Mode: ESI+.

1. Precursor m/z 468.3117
strong (>30%): 327.289 [C20H39O3+] 155.010 [C3H8O5P+] 149.096 [C10H13O+] 98.985 [H4O4P+] 189.127 [C13H17O+]
medium (5-30%): 328.291 296.294 [C19H38NO+] 173.022 [C3H10O6P+] 175.110 190.134
Interpretation: LPE 17:0, C22H46NO7P, [M+H]+; lysophosphatidylethanolamine by its class-specific fragments. The spectrum gives chain length, not branching or attachment site. RT 7.4 min.

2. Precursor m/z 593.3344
strong (>30%): 301.155 [C17H21N2O3+] 180.102 [C10H14NO2+]
medium (5-30%): 302.158 181.106
weak (<5%): 466.233 [C26H32N3O5+]
Interpretation: Ion C33H45N4O6+, likely [M+H]+ of C33H44N4O6; structure open. RT 7.5 min.
Possible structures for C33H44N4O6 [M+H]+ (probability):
  Urobilinogen, CCC1=C(C)C(Cc2[nH]c(Cc3[nH]c(CC4NC(=O)C(C)=C4CC)c(C)c3CCC(=O)O)c(CCC(=O)O)c2C)NC1=O, p=0.30
  other, p=0.70

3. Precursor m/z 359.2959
strong (>30%): 135.116 [C10H15+] 121.101 [C9H13+] 149.132 [C11H17+] 107.086 [C8H11+] 109.101 [C8H13+] 147.117 [C11H15+] 95.086 [C7H11+] 163.148 [C12H19+] 133.101 [C10H13+] 195.138 [C12H19O2+]
Interpretation: The ion is C24H39O2+. Possibly formed in the source. RT 7.8 min.

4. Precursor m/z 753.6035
strong (>30%): 359.295 [C24H39O2+]
medium (5-30%): 360.298 341.284 [C24H37O+] 195.138 [C12H19O2+] 323.274 [C24H35+] 149.132 [C11H17+] 163.148 [C12H19+] 249.185 [C16H25O2+] 209.154 [C13H21O2+] 177.164 [C13H21+]
Interpretation: The ion is C48H81O6+. RT 8.1 min.

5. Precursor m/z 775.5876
strong (>30%): 399.287 [C24H40NaO3+]
medium (5-30%): 400.291 359.293
weak (<5%): 401.296 755.528
Interpretation: The ion is C48H80NaO6+. Another ion of the same compound would help confirm this. RT 8.1 min.

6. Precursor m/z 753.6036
strong (>30%): 359.294 [C24H39O2+]
medium (5-30%): 360.297 341.283 [C24H37O+] 323.273 [C24H35+] 195.138 [C12H19O2+] 149.132 [C11H17+] 249.185 [C16H25O2+] 163.148 [C12H19+] 263.200 [C17H27O2+] 209.154 [C13H21O2+]
Interpretation: The ion is C48H81O6+. Class: Steroids and steroid derivatives. RT 8.1 min.

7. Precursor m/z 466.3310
strong (>30%): 294.315 [C20H40N+]
medium (5-30%): 295.319 312.326 [C20H42NO+] 165.092 [C10H13O2+] 392.290
weak (<5%): 466.329 [C23H49NO6P+ (precursor)] 313.327 155.010 448.319
Interpretation: The ion is C23H49NO6P+. RT 8.8 min.

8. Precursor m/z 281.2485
strong (>30%): 95.086 [C7H11+] 109.102 [C8H13+] 105.070 [C8H9+] 123.116 [C9H15+] 91.054 [C7H7+] 133.099 107.086 [C8H11+] 119.084 147.115 81.070 [C6H9+]
Interpretation: The ion is C18H33O2+. Class: Fatty Acyls. RT 9.0 min.

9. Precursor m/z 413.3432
strong (>30%): 177.091 [C11H13O2+] 151.076 [C9H11O2+] 191.108 [C12H15O2+]
medium (5-30%): 178.094 203.106 165.092 [C10H13O2+] 189.091 [C12H13O2+] 355.211 188.084 159.080
Interpretation: Ion formula probably C28H45O2+. Another ion of the same compound would help confirm this. RT 9.2 min.

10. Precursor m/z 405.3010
strong (>30%): 151.076 [C9H11O2+]
medium (5-30%): 191.107 [C12H15O2+] 152.080 205.122 [C13H17O2+]
weak (<5%): 123.081 [C8H11O+] 177.093
Interpretation: The ion is C25H41O4+. Class: Prenol lipids. RT 9.6 min.

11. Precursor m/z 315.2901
strong (>30%): 135.117 [C10H15+] 107.086 [C8H11+] 121.102 [C9H13+] 149.132 [C11H17+] 95.086 [C7H11+] 93.071 [C7H9+] 247.242 [C18H31+] 163.149
medium (5-30%): 97.066 265.253 [C18H33O+]
Interpretation: Ion C19H39O3+, likely [M+H]+ of C19H38O3; structure open. RT 11.0 min.

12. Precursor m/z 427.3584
strong (>30%): 201.163 [C15H21+] 189.163 [C14H21+] 215.179 [C16H23+] 147.116 409.347 [C29H45O+] 177.164 [C13H21+] 175.145 203.178 187.144 119.086 [C9H11+]
Interpretation: The ion is C29H47O2+. RT 11.2 min.

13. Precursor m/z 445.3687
strong (>30%): 165.091 [C10H13O2+] 149.097 [C10H13O+]
medium (5-30%): 191.107 [C12H15O2+] 205.122 [C13H17O2+] 177.092 [C11H13O2+] 203.108 [C13H15O2+] 150.101 166.096 151.076 [C9H11O2+] 163.111 [C11H15O+]
Interpretation: The ion is C29H49O3+. RT 11.3 min.

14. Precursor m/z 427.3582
strong (>30%): 165.091 [C10H13O2+]
medium (5-30%): 205.123 [C13H17O2+] 177.091 [C11H13O2+] 191.107 [C12H15O2+] 149.096 [C10H13O+] 203.107 [C13H15O2+] 166.094 163.111 [C11H15O+] 137.096 [C9H13O+] 175.113
Interpretation: The ion is C29H47O2+. RT 11.3 min.
Possible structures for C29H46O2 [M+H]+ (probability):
  CC(C)=CCCC(C)=CCCC(C)CCCC1(C)CCc2c(C)c(O)c(C)c(C)c2O1, p=0.46
  other, p=0.54

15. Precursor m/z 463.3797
strong (>30%): 165.091 [C10H13O2+]
medium (5-30%): 205.122 [C13H17O2+] 191.107 [C12H15O2+] 177.091 [C11H13O2+] 427.356 [C29H47O2+] 203.107 [C13H15O2+] 149.096 [C10H13O+] 166.094 163.111 [C11H15O+] 219.138 [C14H19O2+]
Interpretation: Ion C29H51O4+, likely [M+H]+ of C29H50O4; structure open. Class: Prenol lipids. RT 11.3 min.
Possible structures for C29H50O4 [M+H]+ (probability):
  Cc1c(C)c2c(c(C)c1O)CCC(C)(CCCC(C)CCCC(C)(O)CCCC(C)(C)O)O2, p=0.22
  Cc1c(C)c2c(c(C)c1O)CCC(C)(CCCC(C)CC(O)CC(C)CCCC(C)(C)O)O2, p=0.05
  CC1=C(C)C(=O)C(CCC(C)(O)CCCC(C)CCCC(C)CCCC(C)CO)=C(C)C1=O, p=0.04
  other, p=0.69

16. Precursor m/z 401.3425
strong (>30%): 137.060 [C8H9O2+] 177.091 [C11H13O2+]
medium (5-30%): 191.107 [C12H15O2+] 163.076 [C10H11O2+] 138.063 109.065 [C7H9O+]
weak (<5%): 178.095 151.075 149.096
Interpretation: The ion is C27H45O2+. Class: Prenol lipids. RT 11.5 min.

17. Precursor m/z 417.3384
strong (>30%): 255.210 [C19H27+] 273.221 [C19H29O+]
medium (5-30%): 161.132 [C12H17+] 147.117 [C11H15+] 256.214 159.116 [C12H15+] 274.224 173.131
weak (<5%): 199.148 417.334 [C27H45O3+ (precursor)]
Interpretation: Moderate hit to Tigogenin, CC1CCC2(OC1)OC1CC3C4CCC5CC(O)CCC5(C)C4CCC3(C)C1C2C; C27H44O3 as [M+H]+. The formula is firmer than the structure. RT 12.1 min.

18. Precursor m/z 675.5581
strong (>30%): 357.279 [C24H37O2+]
medium (5-30%): 358.281 339.266 265.251 [C18H33O+] 247.170 [C16H23O2+] 215.180 [C16H23+] 283.264 [C18H35O2+] 149.133 [C11H17+] 195.138 [C12H19O2+] 275.201 [C18H27O2+]
Interpretation: The ion is C42H75O6+. RT 15.1 min.

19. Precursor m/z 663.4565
strong (>30%): 495.264 551.326 [C34H48O4P+] 439.203 [C26H32O4P+]
medium (5-30%): 496.270 552.326 607.394 [C38H56O4P+] 608.387 440.206 383.140 [C22H24O4P+] 497.275
Interpretation: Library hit: Tris(2,4-di-tert-butylphenyl)phosphate; C42H63O4P; [M+H]+; C(C)(C)(C)c1cc(C(C)(C)C)ccc1OP(=O)(Oc1ccc(C(C)(C)C)cc1C(C)(C)C)Oc1ccc(C(C)(C)C)cc1C(C)(C)C. RT 15.6 min.

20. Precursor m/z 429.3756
strong (>30%): 165.091 [C10H13O2+] 167.070
medium (5-30%): 177.091 [C11H13O2+] 205.122 [C13H17O2+] 163.112 [C11H15O+] 191.107 [C12H15O2+] 151.075 [C9H11O2+] 165.056 166.096 219.137 [C14H19O2+]
Interpretation: The ion is C29H49O2+. RT 15.7 min.
Possible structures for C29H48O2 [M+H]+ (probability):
  C=C(C)CCCC(C)CCCC(C)CCCC1(C)CCc2c(C)c(O)c(C)c(C)c2O1, p=0.30
  C=C(C)C(CCC(C)CCCC(C)C)CCC1(C)CCc2c(C)c(O)c(C)c(C)c2O1, p=0.03
  other, p=0.67

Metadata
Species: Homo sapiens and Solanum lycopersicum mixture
Instrument: maXis
Study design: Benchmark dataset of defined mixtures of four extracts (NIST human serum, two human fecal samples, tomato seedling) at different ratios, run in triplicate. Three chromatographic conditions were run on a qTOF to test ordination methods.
Sample metadata: extract: 70/30 methanol/water, SPE Oasis HLB; serum percent: 0; material: mixture of human serum (NIST SRM 1950), human fecal extracts and tomato seedling extract
Title: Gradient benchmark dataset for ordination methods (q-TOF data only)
